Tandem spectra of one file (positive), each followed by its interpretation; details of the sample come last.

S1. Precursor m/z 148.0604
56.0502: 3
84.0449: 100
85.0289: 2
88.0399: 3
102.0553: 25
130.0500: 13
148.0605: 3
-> glutamic acid, C5H9NO4, [M+H]+, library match (level 2). SMILES NC(CCC(=O)O)C(=O)O Isomers are not excluded. Elutes at 0.3 min.
Peak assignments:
- m/z 56.0502 C3H6N+ (loss of C2H4O4)
- m/z 84.0449 C4H6NO+ (loss of CH2O2 + H2O)
- m/z 85.0289 C4H5O2+ (loss of CH5NO2)
- m/z 102.0553 C4H8NO2+ (loss of CH2O2)
- m/z 130.0500 C5H8NO3+ (loss of H2O)
- m/z 148.0605 precursor

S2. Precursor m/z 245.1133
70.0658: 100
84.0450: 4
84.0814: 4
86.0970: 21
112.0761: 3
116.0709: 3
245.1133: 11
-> C10H17N2O5+; most likely C10H16N2O5 as [M+H]+. No structure assigned. Likely class: Carboxylic acids and derivatives. Elutes at 0.3 min.
Peak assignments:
- m/z 70.0658 C4H8N+
- m/z 86.0970 C5H12N+
- m/z 245.1133 precursor
Possible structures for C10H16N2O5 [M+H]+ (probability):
- Prolylglutamic acid, O=C(O)CCC(NC(=O)C1CCCN1)C(=O)O: 0.48
- not listed: 0.52

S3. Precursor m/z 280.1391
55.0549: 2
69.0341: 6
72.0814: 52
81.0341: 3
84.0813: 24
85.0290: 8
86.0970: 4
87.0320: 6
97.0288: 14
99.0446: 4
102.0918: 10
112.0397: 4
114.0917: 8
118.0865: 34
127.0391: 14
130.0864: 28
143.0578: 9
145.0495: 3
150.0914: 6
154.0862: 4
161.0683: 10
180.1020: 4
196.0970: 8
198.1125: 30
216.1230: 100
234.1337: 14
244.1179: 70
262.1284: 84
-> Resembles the [M+H]+ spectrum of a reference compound (CC(C)(C)C(N)C(=O)OCC(=O)C(O)C(O)C(O)CO, m/z 294.1547); the precursor differs by -CH2. So [M+H]+ of C11H21NO7. Reads as one CH2 fewer (demethylated form or lower homolog). The link is tentative. Elutes at 0.3 min.
Peak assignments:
- m/z 55.0549 C4H7+
- m/z 72.0814 C4H10N+
- m/z 84.0813 C5H10N+
- m/z 85.0290 C4H5O2+
- m/z 86.0970 C5H12N+
- m/z 97.0288 C5H5O2+
- m/z 102.0918 C5H12NO+
- m/z 114.0917 C6H12NO+
- m/z 118.0865 C5H12NO2+
- m/z 130.0864 C6H12NO2+
- m/z 150.0914 C9H12NO+
- m/z 154.0862 C8H12NO2+
- m/z 196.0970 C10H14NO3+ (loss of CH8O4)
- m/z 198.1125 C10H16NO3+ (loss of CH6O4)
- m/z 216.1230 C10H18NO4+ (loss of CH2O2 + H2O)
- m/z 234.1337 C10H20NO5+ (loss of CH2O2)
- m/z 244.1179 C11H18NO5+ (loss of 2 H2O)
- m/z 262.1284 C11H20NO6+ (loss of H2O)

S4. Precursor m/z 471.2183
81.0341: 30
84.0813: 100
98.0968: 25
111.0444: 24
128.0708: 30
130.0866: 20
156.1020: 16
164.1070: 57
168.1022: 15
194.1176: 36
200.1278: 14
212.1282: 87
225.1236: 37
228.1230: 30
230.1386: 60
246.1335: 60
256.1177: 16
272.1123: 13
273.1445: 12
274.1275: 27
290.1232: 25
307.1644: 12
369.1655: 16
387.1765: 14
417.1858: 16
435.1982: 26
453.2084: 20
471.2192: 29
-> C18H35N2O12+; most likely C18H34N2O12 as [M+H]+. No structure assigned. Elutes at 0.3 min.
Peak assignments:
- m/z 81.0341 C5H5O+
- m/z 84.0813 C5H10N+
- m/z 98.0968 C6H12N+
- m/z 111.0444 C6H7O2+
- m/z 128.0708 C6H10NO2+
- m/z 130.0866 C6H12NO2+
- m/z 156.1020 C8H14NO2+
- m/z 164.1070 C10H14NO+
- m/z 168.1022 C9H14NO2+
- m/z 194.1176 C11H16NO2+
- m/z 200.1278 C10H18NO3+
- m/z 212.1282 C11H18NO3+
- m/z 225.1236 C11H17N2O3+
- m/z 228.1230 C11H18NO4+
- m/z 230.1386 C11H20NO4+
- m/z 246.1335 C11H20NO5+
- m/z 256.1177 C12H18NO5+
- m/z 273.1445 C12H21N2O5+
- m/z 290.1232 C12H20NO7+
- m/z 369.1655 C17H25N2O7+
- m/z 387.1765 C17H27N2O8+ (loss of CH8O4)
- m/z 435.1982 C18H31N2O10+ (loss of 2 H2O)
- m/z 453.2084 C18H33N2O11+ (loss of H2O)
- m/z 471.2192 precursor
Possible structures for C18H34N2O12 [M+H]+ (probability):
- O=C(O)C(CCCCNCC(=O)C(O)C(O)C(O)CO)NCC(=O)C(O)C(O)C(O)CO: 0.44
- NC(CCCCNCC(=O)C(O)C(OC1OC(CO)C(O)C(O)C1O)C(O)CO)C(=O)O: 0.11
- NC(CCCCNCC1(O)OCC(O)C(OC2OC(CO)C(O)C(O)C2O)C1O)C(=O)O: 0.07
- not listed: 0.38

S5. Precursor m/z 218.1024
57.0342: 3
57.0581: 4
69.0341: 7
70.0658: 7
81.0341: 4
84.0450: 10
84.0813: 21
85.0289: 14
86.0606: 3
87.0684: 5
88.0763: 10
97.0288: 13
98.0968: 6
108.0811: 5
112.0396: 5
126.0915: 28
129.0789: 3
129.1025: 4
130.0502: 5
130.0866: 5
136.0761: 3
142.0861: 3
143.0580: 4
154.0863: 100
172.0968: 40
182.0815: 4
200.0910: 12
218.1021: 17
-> C9H16NO5+; most likely C9H15NO5 as [M+H]+. No structure assigned. Likely class: Carboxylic acids and derivatives. Elutes at 0.3 min.
Peak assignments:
- m/z 69.0341 C4H5O+
- m/z 70.0658 C4H8N+
- m/z 81.0341 C5H5O+
- m/z 84.0450 C4H6NO+
- m/z 84.0813 C5H10N+
- m/z 85.0289 C4H5O2+
- m/z 88.0763 C4H10NO+
- m/z 97.0288 C5H5O2+
- m/z 98.0968 C6H12N+
- m/z 108.0811 C7H10N+
- m/z 112.0396 C5H6NO2+
- m/z 126.0915 C7H12NO+ (loss of C2H4O4)
- m/z 130.0502 C5H8NO3+ (loss of C4H8O2)
- m/z 130.0866 C6H12NO2+ (loss of C3H4O3)
- m/z 154.0863 C8H12NO2+ (loss of CH2O2 + H2O)
- m/z 172.0968 C8H14NO3+ (loss of CH2O2)
- m/z 218.1021 precursor
Possible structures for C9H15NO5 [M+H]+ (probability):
- CC(=O)C(C)NC(CCC(=O)O)C(=O)O (in silico): 0.18
- not listed: 0.82

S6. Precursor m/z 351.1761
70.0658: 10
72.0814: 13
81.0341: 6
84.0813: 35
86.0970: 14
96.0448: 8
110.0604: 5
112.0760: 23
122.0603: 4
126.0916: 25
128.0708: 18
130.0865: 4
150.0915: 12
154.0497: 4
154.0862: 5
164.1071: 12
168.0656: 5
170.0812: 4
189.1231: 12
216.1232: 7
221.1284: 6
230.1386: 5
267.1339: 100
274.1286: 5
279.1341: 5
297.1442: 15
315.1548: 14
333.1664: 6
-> C14H27N2O8+; most likely C14H26N2O8 as [M+H]+. No structure assigned. Elutes at 0.3 min.
Peak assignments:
- m/z 70.0658 C4H8N+
- m/z 72.0814 C4H10N+
- m/z 81.0341 C5H5O+
- m/z 84.0813 C5H10N+
- m/z 86.0970 C5H12N+
- m/z 96.0448 C5H6NO+
- m/z 110.0604 C6H8NO+
- m/z 112.0760 C6H10NO+
- m/z 122.0603 C7H8NO+
- m/z 126.0916 C7H12NO+
- m/z 128.0708 C6H10NO2+
- m/z 130.0865 C6H12NO2+
- m/z 150.0915 C9H12NO+
- m/z 154.0497 C7H8NO3+
- m/z 154.0862 C8H12NO2+
- m/z 164.1071 C10H14NO+
- m/z 168.0656 C8H10NO3+
- m/z 170.0812 C8H12NO3+
- m/z 189.1231 C8H17N2O3+
- m/z 216.1232 C10H18NO4+
- m/z 221.1284 C12H17N2O2+
- m/z 230.1386 C11H20NO4+
- m/z 267.1339 C13H19N2O4+ (loss of CH8O4)
- m/z 274.1286 C12H20NO6+ (loss of C2H7NO2)
- m/z 279.1341 C14H19N2O4+ (loss of H8O4)
- m/z 297.1442 C14H21N2O5+ (loss of 3 H2O)
- m/z 315.1548 C14H23N2O6+ (loss of 2 H2O)
- m/z 333.1664 C14H25N2O7+ (loss of H2O)
Possible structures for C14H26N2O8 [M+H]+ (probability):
- CC(=O)NC(CCCCNCC(=O)C(O)C(O)C(O)CO)C(=O)O (in silico): 0.12
- CC(=O)NC(CCCCNCC1(O)OCC(O)C(O)C1O)C(=O)O: 0.05
- not listed: 0.83

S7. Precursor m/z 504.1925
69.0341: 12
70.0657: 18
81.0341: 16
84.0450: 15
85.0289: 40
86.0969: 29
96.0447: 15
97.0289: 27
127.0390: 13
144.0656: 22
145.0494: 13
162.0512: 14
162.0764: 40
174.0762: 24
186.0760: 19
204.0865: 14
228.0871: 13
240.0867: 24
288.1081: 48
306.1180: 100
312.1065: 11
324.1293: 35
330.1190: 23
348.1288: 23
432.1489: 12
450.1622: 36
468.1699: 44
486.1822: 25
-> C18H34NO15+; most likely C18H33NO15 as [M+H]+. No structure assigned. Elutes at 0.3 min.
Peak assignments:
- m/z 69.0341 C4H5O+
- m/z 70.0657 C4H8N+
- m/z 81.0341 C5H5O+
- m/z 84.0450 C4H6NO+
- m/z 85.0289 C4H5O2+
- m/z 86.0969 C5H12N+
- m/z 96.0447 C5H6NO+
- m/z 97.0289 C5H5O2+
- m/z 127.0390 C6H7O3+
- m/z 144.0656 C6H10NO3+
- m/z 145.0494 C6H9O4+
- m/z 162.0764 C6H12NO4+
- m/z 174.0762 C7H12NO4+
- m/z 186.0760 C8H12NO4+
- m/z 204.0865 C8H14NO5+
- m/z 228.0871 C10H14NO5+
- m/z 240.0867 C11H14NO5+
- m/z 306.1180 C12H20NO8+
- m/z 324.1293 C12H22NO9+
- m/z 450.1622 C18H28NO12+ (loss of 3 H2O)
- m/z 486.1822 C18H32NO14+ (loss of H2O)

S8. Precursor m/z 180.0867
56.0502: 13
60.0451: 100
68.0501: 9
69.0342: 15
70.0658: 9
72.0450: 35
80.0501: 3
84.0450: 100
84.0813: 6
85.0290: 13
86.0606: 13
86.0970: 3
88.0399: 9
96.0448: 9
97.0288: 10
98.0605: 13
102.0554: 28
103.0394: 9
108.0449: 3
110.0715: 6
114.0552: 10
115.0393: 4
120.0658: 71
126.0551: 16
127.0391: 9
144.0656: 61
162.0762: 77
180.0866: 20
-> C6H14NO5+; most likely C6H13NO5 as [M+H]+. No structure assigned. Elutes at 0.3 min.
Peak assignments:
- m/z 56.0502 C3H6N+
- m/z 60.0451 C2H6NO+
- m/z 68.0501 C4H6N+
- m/z 69.0342 C4H5O+
- m/z 70.0658 C4H8N+
- m/z 72.0450 C3H6NO+
- m/z 84.0450 C4H6NO+ (loss of C2H8O4)
- m/z 84.0813 C5H10N+ (loss of CH4O5)
- m/z 85.0290 C4H5O2+ (loss of C2H9NO3)
- m/z 86.0606 C4H8NO+ (loss of C2H6O4)
- m/z 88.0399 C3H6NO2+ (loss of C3H8O3)
- m/z 96.0448 C5H6NO+ (loss of CH8O4)
- m/z 97.0288 C5H5O2+ (loss of CH9NO3)
- m/z 98.0605 C5H8NO+ (loss of CH6O4)
- m/z 102.0554 C4H8NO2+ (loss of C2H6O3)
- m/z 103.0394 C4H7O3+ (loss of C2H7NO2)
- m/z 114.0552 C5H8NO2+ (loss of CH6O3)
- m/z 115.0393 C5H7O3+ (loss of CH7NO2)
- m/z 120.0658 C4H10NO3+ (loss of C2H4O2)
- m/z 126.0551 C6H8NO2+ (loss of 3 H2O)
- m/z 127.0391 C6H7O3+ (loss of 2 H2O + NH3)
- m/z 144.0656 C6H10NO3+ (loss of 2 H2O)
- m/z 162.0762 C6H12NO4+ (loss of H2O)
- m/z 180.0866 precursor
Possible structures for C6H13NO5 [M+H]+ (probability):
- 3-amino-3-deoxy-glucopyranose, NC1C(O)C(O)OC(CO)C1O: 0.08
- 4-amino-2,3,5,6-tetrahydroxyhexanal, NC(C(O)CO)C(O)C(O)C=O: 0.04
- 2-amino-3,4,5,6-tetrahydroxyhexanal, NC(C=O)C(O)C(O)C(O)CO: 0.04
- not listed: 0.84

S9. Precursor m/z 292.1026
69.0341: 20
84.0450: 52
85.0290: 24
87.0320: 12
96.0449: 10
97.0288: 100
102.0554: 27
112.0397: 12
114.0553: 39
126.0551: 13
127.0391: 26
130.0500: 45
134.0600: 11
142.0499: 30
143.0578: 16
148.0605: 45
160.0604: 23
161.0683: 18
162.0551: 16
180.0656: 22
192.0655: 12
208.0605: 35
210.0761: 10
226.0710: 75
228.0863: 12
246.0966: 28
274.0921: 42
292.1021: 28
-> The ion is C11H18NO8+. Likely class: Carboxylic acids and derivatives. Elutes at 0.3 min.
Peak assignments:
- m/z 69.0341 C4H5O+
- m/z 84.0450 C4H6NO+
- m/z 85.0290 C4H5O2+
- m/z 96.0449 C5H6NO+
- m/z 97.0288 C5H5O2+
- m/z 102.0554 C4H8NO2+
- m/z 112.0397 C5H6NO2+
- m/z 114.0553 C5H8NO2+
- m/z 126.0551 C6H8NO2+
- m/z 127.0391 C6H7O3+
- m/z 130.0500 C5H8NO3+
- m/z 134.0600 C8H8NO+
- m/z 142.0499 C6H8NO3+
- m/z 148.0605 C5H10NO4+
- m/z 160.0604 C6H10NO4+
- m/z 162.0551 C9H8NO2+
- m/z 180.0656 C9H10NO3+
- m/z 192.0655 C10H10NO3+
- m/z 208.0605 C10H10NO4+ (loss of CH8O4)
- m/z 210.0761 C10H12NO4+ (loss of CH6O4)
- m/z 226.0710 C10H12NO5+ (loss of CH6O3)
- m/z 228.0863 C10H14NO5+ (loss of CH2O2 + H2O)
- m/z 274.0921 C11H16NO7+ (loss of H2O)
- m/z 292.1021 precursor

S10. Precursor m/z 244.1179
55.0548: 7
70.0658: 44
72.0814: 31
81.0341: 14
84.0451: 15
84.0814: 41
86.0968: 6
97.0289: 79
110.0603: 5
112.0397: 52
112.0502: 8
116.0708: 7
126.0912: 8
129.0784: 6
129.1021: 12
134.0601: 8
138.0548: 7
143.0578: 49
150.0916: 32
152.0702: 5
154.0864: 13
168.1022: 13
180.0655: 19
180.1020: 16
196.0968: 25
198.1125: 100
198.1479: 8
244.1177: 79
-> The ion is C11H18NO5+. Elutes at 0.3 min.
Peak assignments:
- m/z 55.0548 C4H7+
- m/z 70.0658 C4H8N+
- m/z 72.0814 C4H10N+
- m/z 81.0341 C5H5O+
- m/z 84.0451 C4H6NO+
- m/z 84.0814 C5H10N+
- m/z 86.0968 C5H12N+
- m/z 97.0289 C5H5O2+
- m/z 110.0603 C6H8NO+
- m/z 112.0397 C5H6NO2+
- m/z 116.0708 C5H10NO2+
- m/z 126.0912 C7H12NO+
- m/z 134.0601 C8H8NO+
- m/z 138.0548 C7H8NO2+
- m/z 150.0916 C9H12NO+ (loss of C2H6O4)
- m/z 152.0702 C8H10NO2+ (loss of C3H8O3)
- m/z 154.0864 C8H12NO2+ (loss of C3H6O3)
- m/z 168.1022 C9H14NO2+ (loss of C2H4O3)
- m/z 180.0655 C9H10NO3+ (loss of C2H8O2)
- m/z 180.1020 C10H14NO2+ (loss of CH2O2 + H2O)
- m/z 196.0968 C10H14NO3+ (loss of CH4O2)
- m/z 198.1125 C10H16NO3+ (loss of CH2O2)
- m/z 244.1177 precursor

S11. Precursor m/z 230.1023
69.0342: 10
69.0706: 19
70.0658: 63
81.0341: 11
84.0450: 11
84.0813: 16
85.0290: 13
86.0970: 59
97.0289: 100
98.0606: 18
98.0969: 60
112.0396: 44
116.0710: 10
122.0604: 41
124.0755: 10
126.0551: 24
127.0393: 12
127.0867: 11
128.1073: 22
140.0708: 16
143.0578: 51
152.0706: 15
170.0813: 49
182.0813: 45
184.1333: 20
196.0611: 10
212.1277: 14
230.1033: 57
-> The ion is C10H16NO5+. Elutes at 0.3 min.
Peak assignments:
- m/z 69.0342 C4H5O+
- m/z 69.0706 C5H9+
- m/z 70.0658 C4H8N+
- m/z 81.0341 C5H5O+
- m/z 84.0450 C4H6NO+
- m/z 84.0813 C5H10N+
- m/z 85.0290 C4H5O2+
- m/z 86.0970 C5H12N+
- m/z 97.0289 C5H5O2+
- m/z 98.0606 C5H8NO+
- m/z 98.0969 C6H12N+
- m/z 112.0396 C5H6NO2+
- m/z 116.0710 C5H10NO2+
- m/z 122.0604 C7H8NO+
- m/z 124.0755 C7H10NO+
- m/z 126.0551 C6H8NO2+
- m/z 127.0393 C6H7O3+
- m/z 128.1073 C7H14NO+
- m/z 140.0708 C7H10NO2+ (loss of C3H6O3)
- m/z 152.0706 C8H10NO2+ (loss of C2H6O3)
- m/z 170.0813 C8H12NO3+ (loss of C2H4O2)
- m/z 182.0813 C9H12NO3+ (loss of CH4O2)
- m/z 196.0611 C9H10NO4+ (loss of CH6O)
- m/z 230.1033 precursor

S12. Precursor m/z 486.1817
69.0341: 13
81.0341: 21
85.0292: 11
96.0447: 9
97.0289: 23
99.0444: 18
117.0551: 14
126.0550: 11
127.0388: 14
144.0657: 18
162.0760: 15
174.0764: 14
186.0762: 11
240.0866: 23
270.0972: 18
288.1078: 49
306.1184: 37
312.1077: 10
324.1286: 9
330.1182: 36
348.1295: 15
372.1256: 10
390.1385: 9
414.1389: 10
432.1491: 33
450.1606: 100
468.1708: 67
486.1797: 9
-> The ion is C18H32NO14+. Elutes at 0.3 min.
Peak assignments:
- m/z 69.0341 C4H5O+
- m/z 81.0341 C5H5O+
- m/z 85.0292 C4H5O2+
- m/z 96.0447 C5H6NO+
- m/z 97.0289 C5H5O2+
- m/z 99.0444 C5H7O2+
- m/z 117.0551 C5H9O3+
- m/z 126.0550 C6H8NO2+
- m/z 127.0388 C6H7O3+
- m/z 144.0657 C6H10NO3+
- m/z 162.0760 C6H12NO4+
- m/z 174.0764 C7H12NO4+
- m/z 186.0762 C8H12NO4+
- m/z 240.0866 C11H14NO5+
- m/z 288.1078 C12H18NO7+
- m/z 306.1184 C12H20NO8+
- m/z 324.1286 C12H22NO9+
- m/z 348.1295 C14H22NO9+
- m/z 414.1389 C18H24NO10+ (loss of H8O4)
- m/z 450.1606 C18H28NO12+ (loss of 2 H2O)
- m/z 468.1708 C18H30NO13+ (loss of H2O)
- m/z 486.1797 precursor

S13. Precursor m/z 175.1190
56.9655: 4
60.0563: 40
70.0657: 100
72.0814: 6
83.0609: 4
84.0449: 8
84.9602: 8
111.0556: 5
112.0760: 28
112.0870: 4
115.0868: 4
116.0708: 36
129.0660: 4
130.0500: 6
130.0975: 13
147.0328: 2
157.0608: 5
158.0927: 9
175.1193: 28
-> Formula C6H14N4O2, ion [M+H]+. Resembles Arginine (N=C(N)NCCCC(N)C(=O)O) but not peak for peak; possibly an isomer. Elutes at 0.3 min.
Peak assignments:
- m/z 70.0657 C4H8N+
- m/z 72.0814 C4H10N+
- m/z 112.0870 C5H10N3+ (loss of CH5NO2)
- m/z 115.0868 C5H11N2O+ (loss of CH4N2O)
- m/z 116.0708 C5H10NO2+ (loss of CH5N3)
- m/z 130.0975 C5H12N3O+ (loss of CH3NO)
- m/z 158.0927 C6H12N3O2+ (loss of NH3)
- m/z 175.1193 precursor

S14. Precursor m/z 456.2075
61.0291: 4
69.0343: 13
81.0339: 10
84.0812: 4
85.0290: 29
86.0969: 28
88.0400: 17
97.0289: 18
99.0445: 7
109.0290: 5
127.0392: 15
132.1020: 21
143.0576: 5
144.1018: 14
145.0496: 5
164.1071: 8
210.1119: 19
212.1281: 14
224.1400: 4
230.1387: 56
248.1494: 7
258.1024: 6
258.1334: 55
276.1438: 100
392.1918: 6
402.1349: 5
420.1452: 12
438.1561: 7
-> C18H34NO12+; most likely C18H33NO12 as [M+H]+. No structure assigned. Elutes at 0.3 min.
Peak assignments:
- m/z 61.0291 C2H5O2+
- m/z 69.0343 C4H5O+
- m/z 81.0339 C5H5O+
- m/z 84.0812 C5H10N+
- m/z 85.0290 C4H5O2+
- m/z 86.0969 C5H12N+
- m/z 88.0400 C3H6NO2+
- m/z 97.0289 C5H5O2+
- m/z 99.0445 C5H7O2+
- m/z 109.0290 C6H5O2+
- m/z 127.0392 C6H7O3+
- m/z 132.1020 C6H14NO2+
- m/z 144.1018 C7H14NO2+
- m/z 145.0496 C6H9O4+
- m/z 164.1071 C10H14NO+
- m/z 210.1119 C11H16NO3+
- m/z 212.1281 C11H18NO3+
- m/z 230.1387 C11H20NO4+
- m/z 248.1494 C11H22NO5+
- m/z 258.1334 C12H20NO5+
- m/z 276.1438 C12H22NO6+
- m/z 392.1918 C17H30NO9+ (loss of CH2O2 + H2O)
Possible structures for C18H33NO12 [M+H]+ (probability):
- CC(C)CC(NCC1(O)OCC(O)C(OC2OC(CO)C(O)C(O)C2O)C1O)C(=O)O: 0.22
- CC(C)CC(NCC1(O)OC(CO)C(OC2OC(CO)C(O)C(O)C2O)C1O)C(=O)O: 0.13
- not listed: 0.65

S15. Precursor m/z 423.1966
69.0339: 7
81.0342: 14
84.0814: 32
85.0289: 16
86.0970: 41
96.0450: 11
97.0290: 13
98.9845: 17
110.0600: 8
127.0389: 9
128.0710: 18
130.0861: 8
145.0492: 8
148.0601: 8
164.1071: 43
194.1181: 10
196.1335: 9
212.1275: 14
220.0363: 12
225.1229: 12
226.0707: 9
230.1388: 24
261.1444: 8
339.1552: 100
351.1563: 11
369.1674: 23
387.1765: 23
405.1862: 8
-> C17H31N2O10+; most likely C17H30N2O10 as [M+H]+. No structure assigned. Likely class: Carboxylic acids and derivatives. Elutes at 0.3 min.
Peak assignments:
- m/z 69.0339 C4H5O+
- m/z 81.0342 C5H5O+
- m/z 84.0814 C5H10N+
- m/z 85.0289 C4H5O2+
- m/z 86.0970 C5H12N+
- m/z 96.0450 C5H6NO+
- m/z 97.0290 C5H5O2+
- m/z 110.0600 C6H8NO+
- m/z 127.0389 C6H7O3+
- m/z 128.0710 C6H10NO2+
- m/z 130.0861 C6H12NO2+
- m/z 145.0492 C6H9O4+
- m/z 148.0601 C5H10NO4+
- m/z 164.1071 C10H14NO+
- m/z 194.1181 C11H16NO2+
- m/z 196.1335 C11H18NO2+
- m/z 220.0363 C11H8O5+•
- m/z 225.1229 C11H17N2O3+
- m/z 226.0707 C10H12NO5+
- m/z 230.1388 C11H20NO4+
- m/z 261.1444 C11H21N2O5+
- m/z 339.1552 C16H23N2O6+ (loss of CH8O4)
- m/z 351.1563 C17H23N2O6+ (loss of H8O4)
- m/z 369.1674 C17H25N2O7+ (loss of 3 H2O)
- m/z 387.1765 C17H27N2O8+ (loss of 2 H2O)
- m/z 405.1862 C17H29N2O9+ (loss of H2O)
Possible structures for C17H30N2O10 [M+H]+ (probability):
- N-Fructosyl isoleucylglutamate, CCC(C)C(NCC1(O)OCC(O)C(O)C1O)C(=O)NC(CCC(=O)O)C(=O)O: 0.14
- CC(C)CC(NCC(=O)C(O)C(O)C(O)CO)C(=O)NC(CCC(=O)O)C(=O)O (in silico): 0.10
- not listed: 0.76

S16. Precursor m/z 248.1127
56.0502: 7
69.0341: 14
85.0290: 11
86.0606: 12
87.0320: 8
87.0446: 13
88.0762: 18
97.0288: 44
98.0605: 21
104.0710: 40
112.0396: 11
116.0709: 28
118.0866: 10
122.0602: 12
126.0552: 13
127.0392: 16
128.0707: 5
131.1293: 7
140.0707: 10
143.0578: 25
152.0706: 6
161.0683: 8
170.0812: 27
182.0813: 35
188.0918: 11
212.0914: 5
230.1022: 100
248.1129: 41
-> The ion is C10H18NO6+. Elutes at 0.3 min.
Peak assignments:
- m/z 56.0502 C3H6N+
- m/z 69.0341 C4H5O+
- m/z 85.0290 C4H5O2+
- m/z 86.0606 C4H8NO+
- m/z 87.0446 C4H7O2+
- m/z 88.0762 C4H10NO+
- m/z 97.0288 C5H5O2+
- m/z 98.0605 C5H8NO+
- m/z 104.0710 C4H10NO2+
- m/z 112.0396 C5H6NO2+
- m/z 116.0709 C5H10NO2+
- m/z 118.0866 C5H12NO2+
- m/z 122.0602 C7H8NO+
- m/z 126.0552 C6H8NO2+
- m/z 127.0392 C6H7O3+
- m/z 128.0707 C6H10NO2+
- m/z 140.0707 C7H10NO2+
- m/z 152.0706 C8H10NO2+ (loss of C2H8O4)
- m/z 170.0812 C8H12NO3+ (loss of C2H6O3)
- m/z 182.0813 C9H12NO3+ (loss of CH6O3)
- m/z 188.0918 C8H14NO4+ (loss of C2H4O2)
- m/z 212.0914 C10H14NO4+ (loss of 2 H2O)
- m/z 230.1022 C10H16NO5+ (loss of H2O)
- m/z 248.1129 precursor

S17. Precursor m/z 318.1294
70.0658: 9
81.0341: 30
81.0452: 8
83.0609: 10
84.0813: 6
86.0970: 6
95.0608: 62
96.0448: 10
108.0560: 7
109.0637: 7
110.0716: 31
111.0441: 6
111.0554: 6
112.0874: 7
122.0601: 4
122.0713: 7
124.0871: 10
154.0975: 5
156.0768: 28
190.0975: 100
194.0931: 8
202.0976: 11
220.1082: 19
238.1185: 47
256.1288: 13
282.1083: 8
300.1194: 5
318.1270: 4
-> C12H20N3O7+; most likely C12H19N3O7 as [M+H]+. No structure assigned. Likely class: Carboxylic acids and derivatives. Elutes at 0.3 min.
Peak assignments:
- m/z 70.0658 C4H8N+
- m/z 81.0341 C5H5O+
- m/z 81.0452 C4H5N2+
- m/z 83.0609 C4H7N2+
- m/z 84.0813 C5H10N+
- m/z 86.0970 C5H12N+
- m/z 95.0608 C5H7N2+
- m/z 96.0448 C5H6NO+
- m/z 108.0560 C5H6N3+
- m/z 110.0716 C5H8N3+
- m/z 111.0441 C6H7O2+
- m/z 111.0554 C5H7N2O+
- m/z 112.0874 C5H10N3+
- m/z 122.0601 C7H8NO+
- m/z 122.0713 C6H8N3+
- m/z 124.0871 C6H10N3+
- m/z 154.0975 C7H12N3O+
- m/z 156.0768 C6H10N3O2+
- m/z 190.0975 C10H12N3O+
- m/z 194.0931 C9H12N3O2+
- m/z 202.0976 C11H12N3O+
- m/z 220.1082 C11H14N3O2+ (loss of CH6O5)
- m/z 238.1185 C11H16N3O3+ (loss of CH4O4)
- m/z 256.1288 C11H18N3O4+ (loss of CH2O3)
- m/z 282.1083 C12H16N3O5+ (loss of 2 H2O)
- m/z 300.1194 C12H18N3O6+ (loss of H2O)
- m/z 318.1270 precursor
Possible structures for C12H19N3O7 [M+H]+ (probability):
- <small>D</small>-Fructose-<small>L</small>-histidine, O=C(O)C(Cc1cnc[nH]1)NCC(=O)C(O)C(O)C(O)CO: 0.20
- N-(1-Deoxy-1-fructosyl)histidine, O=C(O)C(Cc1c[nH]cn1)NCC1(O)OC(CO)C(O)C1O: 0.12
- O=C(O)C(Cc1cnc[nH]1)NCC1(O)OCC(O)C(O)C1O: 0.05
- not listed: 0.63

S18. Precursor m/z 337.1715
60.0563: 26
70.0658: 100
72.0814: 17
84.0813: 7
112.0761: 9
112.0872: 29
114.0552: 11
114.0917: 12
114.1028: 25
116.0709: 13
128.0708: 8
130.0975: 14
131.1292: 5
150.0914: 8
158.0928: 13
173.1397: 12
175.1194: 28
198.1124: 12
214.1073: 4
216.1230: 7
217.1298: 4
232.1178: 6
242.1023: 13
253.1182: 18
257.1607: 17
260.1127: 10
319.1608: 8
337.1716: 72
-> C12H25N4O7+; most likely C12H24N4O7 as [M+H]+. No structure assigned. Elutes at 0.3 min.
Peak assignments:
- m/z 70.0658 C4H8N+
- m/z 72.0814 C4H10N+
- m/z 84.0813 C5H10N+
- m/z 112.0761 C6H10NO+
- m/z 112.0872 C5H10N3+
- m/z 114.0552 C5H8NO2+
- m/z 114.0917 C6H12NO+
- m/z 114.1028 C5H12N3+
- m/z 116.0709 C5H10NO2+
- m/z 128.0708 C6H10NO2+
- m/z 130.0975 C5H12N3O+
- m/z 131.1292 C5H15N4+
- m/z 150.0914 C9H12NO+
- m/z 158.0928 C6H12N3O2+
- m/z 173.1397 C7H17N4O+
- m/z 175.1194 C6H15N4O2+
- m/z 198.1124 C10H16NO3+
- m/z 216.1230 C10H18NO4+
- m/z 217.1298 C8H17N4O3+
- m/z 232.1178 C10H18NO5+
- m/z 242.1023 C11H16NO5+ (loss of CH9N3O2)
- m/z 257.1607 C11H21N4O3+ (loss of CH4O4)
- m/z 260.1127 C11H18NO6+ (loss of CH7N3O)
- m/z 319.1608 C12H23N4O6+ (loss of H2O)
- m/z 337.1716 precursor
Possible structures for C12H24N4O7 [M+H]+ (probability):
- N2-Fructopyranosylarginine, N=C(N)NCCCC(NCC1(O)OCC(O)C(O)C1O)C(=O)O: 0.22
- NC(N)=NCCCC(NCC(=O)C(O)C(O)C(O)CO)C(=O)O: 0.09
- NC(N)=NCCCC(NC1C(O)OC(CO)C(O)C1O)C(=O)O: 0.05
- not listed: 0.64

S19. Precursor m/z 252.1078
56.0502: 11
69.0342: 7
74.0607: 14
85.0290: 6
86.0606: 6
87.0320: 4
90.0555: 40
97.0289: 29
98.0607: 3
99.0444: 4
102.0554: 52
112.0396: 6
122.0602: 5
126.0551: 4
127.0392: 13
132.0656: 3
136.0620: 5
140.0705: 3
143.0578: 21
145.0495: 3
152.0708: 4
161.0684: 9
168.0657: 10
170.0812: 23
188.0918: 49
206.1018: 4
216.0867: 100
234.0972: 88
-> C9H18NO7+; most likely C9H17NO7 as [M+H]+. No structure assigned. Likely class: Carboxylic acids and derivatives. Elutes at 0.3 min.
Peak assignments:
- m/z 56.0502 C3H6N+
- m/z 69.0342 C4H5O+
- m/z 74.0607 C3H8NO+
- m/z 85.0290 C4H5O2+
- m/z 86.0606 C4H8NO+
- m/z 90.0555 C3H8NO2+
- m/z 97.0289 C5H5O2+
- m/z 99.0444 C5H7O2+
- m/z 102.0554 C4H8NO2+
- m/z 112.0396 C5H6NO2+
- m/z 122.0602 C7H8NO+
- m/z 126.0551 C6H8NO2+
- m/z 127.0392 C6H7O3+
- m/z 152.0708 C8H10NO2+
- m/z 168.0657 C8H10NO3+ (loss of CH8O4)
- m/z 170.0812 C8H12NO3+ (loss of CH6O4)
- m/z 188.0918 C8H14NO4+ (loss of CH2O2 + H2O)
- m/z 206.1018 C8H16NO5+ (loss of CH2O2)
- m/z 216.0867 C9H14NO5+ (loss of 2 H2O)
- m/z 234.0972 C9H16NO6+ (loss of H2O)
Possible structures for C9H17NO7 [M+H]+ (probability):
- N-(1-Deoxy-1-fructosyl)alanine, CC(NCC1(O)OC(CO)C(O)C1O)C(=O)O: 0.17
- N-(1-deoxy-fructopyranos-1-yl)-alanine betaine, CC(NCC1(O)OCC(O)C(O)C1O)C(=O)O: 0.11
- CC(NCC(=O)C(O)C(O)C(O)CO)C(=O)O: 0.06
- CC(NC(C=O)C(O)C(O)C(O)CO)C(=O)O: 0.04
- CC(NC1(CO)OCC(O)C(O)C1O)C(=O)O: 0.04
- not listed: 0.58

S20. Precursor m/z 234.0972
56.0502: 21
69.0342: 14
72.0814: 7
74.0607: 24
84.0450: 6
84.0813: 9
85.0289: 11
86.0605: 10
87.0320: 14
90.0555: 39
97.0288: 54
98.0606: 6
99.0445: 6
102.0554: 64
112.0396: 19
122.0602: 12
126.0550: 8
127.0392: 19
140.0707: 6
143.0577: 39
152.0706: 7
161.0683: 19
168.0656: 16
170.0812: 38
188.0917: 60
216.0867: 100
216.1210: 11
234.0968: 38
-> The ion is C9H16NO6+. Likely class: Carboxylic acids and derivatives. Elutes at 0.3 min.
Peak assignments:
- m/z 56.0502 C3H6N+
- m/z 69.0342 C4H5O+
- m/z 72.0814 C4H10N+
- m/z 74.0607 C3H8NO+
- m/z 84.0450 C4H6NO+
- m/z 84.0813 C5H10N+
- m/z 85.0289 C4H5O2+
- m/z 86.0605 C4H8NO+
- m/z 90.0555 C3H8NO2+
- m/z 97.0288 C5H5O2+
- m/z 98.0606 C5H8NO+
- m/z 99.0445 C5H7O2+
- m/z 102.0554 C4H8NO2+
- m/z 112.0396 C5H6NO2+
- m/z 122.0602 C7H8NO+
- m/z 126.0550 C6H8NO2+
- m/z 127.0392 C6H7O3+
- m/z 140.0707 C7H10NO2+ (loss of C2H6O4)
- m/z 152.0706 C8H10NO2+ (loss of CH6O4)
- m/z 168.0656 C8H10NO3+ (loss of CH6O3)
- m/z 170.0812 C8H12NO3+ (loss of CH2O2 + H2O)
- m/z 188.0917 C8H14NO4+ (loss of CH2O2)
- m/z 216.0867 C9H14NO5+ (loss of H2O)
- m/z 234.0968 precursor

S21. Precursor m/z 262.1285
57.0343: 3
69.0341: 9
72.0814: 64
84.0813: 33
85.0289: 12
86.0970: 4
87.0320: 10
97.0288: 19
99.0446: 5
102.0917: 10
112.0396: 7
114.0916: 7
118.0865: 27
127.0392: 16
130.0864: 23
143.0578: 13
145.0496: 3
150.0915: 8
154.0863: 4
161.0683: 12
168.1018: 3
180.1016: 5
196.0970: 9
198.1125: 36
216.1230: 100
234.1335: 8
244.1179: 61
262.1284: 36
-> The ion is C11H20NO6+. Likely class: Carboxylic acids and derivatives. Elutes at 0.3 min.
Peak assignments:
- m/z 69.0341 C4H5O+
- m/z 72.0814 C4H10N+
- m/z 84.0813 C5H10N+
- m/z 85.0289 C4H5O2+
- m/z 86.0970 C5H12N+
- m/z 97.0288 C5H5O2+
- m/z 99.0446 C5H7O2+
- m/z 102.0917 C5H12NO+
- m/z 112.0396 C5H6NO2+
- m/z 114.0916 C6H12NO+
- m/z 118.0865 C5H12NO2+
- m/z 127.0392 C6H7O3+
- m/z 130.0864 C6H12NO2+
- m/z 150.0915 C9H12NO+
- m/z 154.0863 C8H12NO2+
- m/z 180.1016 C10H14NO2+ (loss of CH6O4)
- m/z 196.0970 C10H14NO3+ (loss of CH6O3)
- m/z 198.1125 C10H16NO3+ (loss of CH2O2 + H2O)
- m/z 216.1230 C10H18NO4+ (loss of CH2O2)
- m/z 234.1335 C10H20NO5+ (loss of CO)
- m/z 244.1179 C11H18NO5+ (loss of H2O)
- m/z 262.1284 precursor

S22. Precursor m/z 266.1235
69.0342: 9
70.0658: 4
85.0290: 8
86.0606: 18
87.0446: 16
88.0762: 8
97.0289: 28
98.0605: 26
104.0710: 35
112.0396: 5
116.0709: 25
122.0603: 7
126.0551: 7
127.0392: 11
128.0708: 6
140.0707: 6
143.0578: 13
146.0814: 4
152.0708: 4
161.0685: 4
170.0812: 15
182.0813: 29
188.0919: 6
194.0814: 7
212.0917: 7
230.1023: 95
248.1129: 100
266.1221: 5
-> Level 3: related to the [M+H]+ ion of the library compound, CC(NC(C=O)C(O)C(O)C(O)CO)C(O)O, with +C (+12.0000 Da). Likely C10H19NO7, observed as [M+H]+. The link is tentative. Elutes at 0.3 min.
Peak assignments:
- m/z 85.0290 C4H5O2+
- m/z 86.0606 C4H8NO+
- m/z 97.0289 C5H5O2+
- m/z 98.0605 C5H8NO+
- m/z 104.0710 C4H10NO2+
- m/z 116.0709 C5H10NO2+
- m/z 122.0603 C7H8NO+
- m/z 127.0392 C6H7O3+
- m/z 128.0708 C6H10NO2+
- m/z 140.0707 C7H10NO2+
- m/z 146.0814 C6H12NO3+
- m/z 152.0708 C8H10NO2+
- m/z 170.0812 C8H12NO3+ (loss of C2H8O4)
- m/z 182.0813 C9H12NO3+ (loss of CH8O4)
- m/z 188.0919 C8H14NO4+ (loss of C2H6O3)
- m/z 194.0814 C10H12NO3+ (loss of H8O4)
- m/z 212.0917 C10H14NO4+ (loss of 3 H2O)
- m/z 230.1023 C10H16NO5+ (loss of 2 H2O)
- m/z 248.1129 C10H18NO6+ (loss of H2O)
- m/z 266.1221 precursor

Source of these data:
Organisms in the study include: Botrytis cinerea, Bacillus subtilis
MS platform: Q Exactive HF
Study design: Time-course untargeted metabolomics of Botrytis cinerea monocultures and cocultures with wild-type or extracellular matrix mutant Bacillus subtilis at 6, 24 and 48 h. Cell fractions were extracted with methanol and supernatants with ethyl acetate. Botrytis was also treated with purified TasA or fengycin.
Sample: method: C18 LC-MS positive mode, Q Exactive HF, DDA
Dataset: Botrytis-Bacillus - Interaction
Keywords: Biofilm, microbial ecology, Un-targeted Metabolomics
